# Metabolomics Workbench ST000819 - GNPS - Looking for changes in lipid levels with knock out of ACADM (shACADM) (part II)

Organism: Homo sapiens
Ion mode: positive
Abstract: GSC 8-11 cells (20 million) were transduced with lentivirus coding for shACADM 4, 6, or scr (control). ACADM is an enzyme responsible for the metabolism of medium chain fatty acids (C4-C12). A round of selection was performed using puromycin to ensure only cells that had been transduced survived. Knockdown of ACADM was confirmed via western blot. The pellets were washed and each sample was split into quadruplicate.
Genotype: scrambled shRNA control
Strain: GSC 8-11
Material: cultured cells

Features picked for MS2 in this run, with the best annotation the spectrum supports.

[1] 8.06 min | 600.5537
299.257 3
313.273 43 C19H37O3+
327.288 38 C20H39O3+
341.306 5 C21H41O3+
565.515 100 C36H69O4+ (H2O + NH3 lost)
583.523 6
600.557 42 precursor
Interpretation: [M+NH4]+ of DG 16:0_17:0, C36H70O5 (rule-based lipid annotation).

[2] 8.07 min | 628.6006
252.267 1 C17H34N+
262.252 13 C18H32N+
264.268 24 C18H34N+
279.283 1
280.265 2 C18H34NO+
282.281 4
593.540 1
598.591 2 C41H76NO+ (CH2O lost)
610.589 7 C42H76NO+ (H2O lost)
628.600 100 precursor
Interpretation: Composition C42H78NO2+; not identified further. Class: Sphingolipids. (p = 0.99)

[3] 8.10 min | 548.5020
107.050 15 C7H7O+
149.060 37 C9H9O2+
163.111 5 C11H15O+
167.070 21 C9H11O3+
419.352 92 C27H47O3+
475.413 100 C31H55O3+ (C4H11N lost)
531.477 18 C35H63O3+ (NH3 lost)
548.502 86 precursor
Interpretation: Composition C35H66NO3+; not identified further. Class: Fatty Acyls. (p = 1.00)

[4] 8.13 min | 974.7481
264.267 8 C18H34N+
614.621 8 C42H80NO+
632.626 65
650.641 12 C42H84NO3+
794.678 4
914.658 10
956.735 67 C54H102NO12+ (H2O lost)
974.741 100 precursor
Interpretation: Likely formula C54H103NO13 ([M+H]+, ion C54H104NO13+). Class: Sphingolipids. (p = 1.00)

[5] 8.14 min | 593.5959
309.326 16 C20H41N2+
310.310 35 C20H40NO+
327.337 18 C20H43N2O+
575.582 2
593.595 100 precursor
Interpretation: Composition C38H77N2O2+; not identified further. Class: Fatty Acyls. (p = 1.00)

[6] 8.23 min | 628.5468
262.255 9
309.278 4 C20H37O2+
355.278 11
383.313 16 C23H43O4+
411.348 15 C25H47O4+
439.377 9 C27H51O4+
467.409 14 C29H55O4+
593.554 3
610.587 4
628.551 100 precursor
Interpretation: [M+NH4]+ of TG 34:0, C37H70O6 (rule-based lipid annotation).

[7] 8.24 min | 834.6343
361.273 100 C23H37O3+
387.288 24 C25H39O3+
448.354 14
474.370 95 C26H53NO4P+
484.279 12 C25H43NO6P+
693.615 64
816.627 7 C49H87NO6P+ (H2O lost)
Interpretation: Likely formula C49H88NO7P ([M+H]+, ion C49H89NO7P+). Class: Glycerophospholipids. (p = 0.95)

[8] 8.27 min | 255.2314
88.117 15
107.085 16 C8H11+
121.102 13 C9H13+
132.138 14
154.079 12
181.083 11
195.176 22
219.210 45 C16H27+ (2 H2O lost)
237.221 100 C16H29O+ (H2O lost)
255.233 76 precursor
Interpretation: Likely formula C16H30O2 ([M+H]+, ion C16H31O2+). (p = 0.90)

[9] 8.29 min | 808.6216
59.064 1
184.072 1 C5H15NO4P+
361.269 13
389.303 1 C25H41O3+
448.353 13 C24H51NO4P+
484.274 2
625.500 1
667.606 6 C45H79O3+
765.571 1
808.614 100 precursor
Interpretation: Composition C47H87NO7P+; not identified further. Class: Glycerophospholipids. (p = 0.97)

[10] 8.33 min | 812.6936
264.268 17 C18H34N+
614.621 15 C42H80NO+
632.631 50 C42H82NO2+
650.641 8 C42H84NO3+
794.681 100 C48H92NO7+ (H2O lost)
812.691 36 precursor
Interpretation: Composition C48H94NO8+; not identified further. Class: Sphingolipids. (p = 1.00)

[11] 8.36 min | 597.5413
71.090 4
308.259 6
313.274 44 C19H37O3+
314.275 28
339.288 26 C21H39O3+
340.290 16
341.306 18 C21H41O3+
579.535 100 C37H71O4+ (H2O lost)
580.541 8
Interpretation: Likely formula C37H72O5 ([M+H]+, ion C37H73O5+). Class: Glycerolipids. (p = 0.95)

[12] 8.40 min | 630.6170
252.268 5 C17H34N+
264.268 41 C18H34N+
282.279 9 C18H36NO+
600.607 3 C41H78NO+ (CH2O lost)
612.606 14 C42H78NO+ (H2O lost)
630.614 100 precursor
Interpretation: Composition C42H80NO2+; not identified further. (p = 1.00)
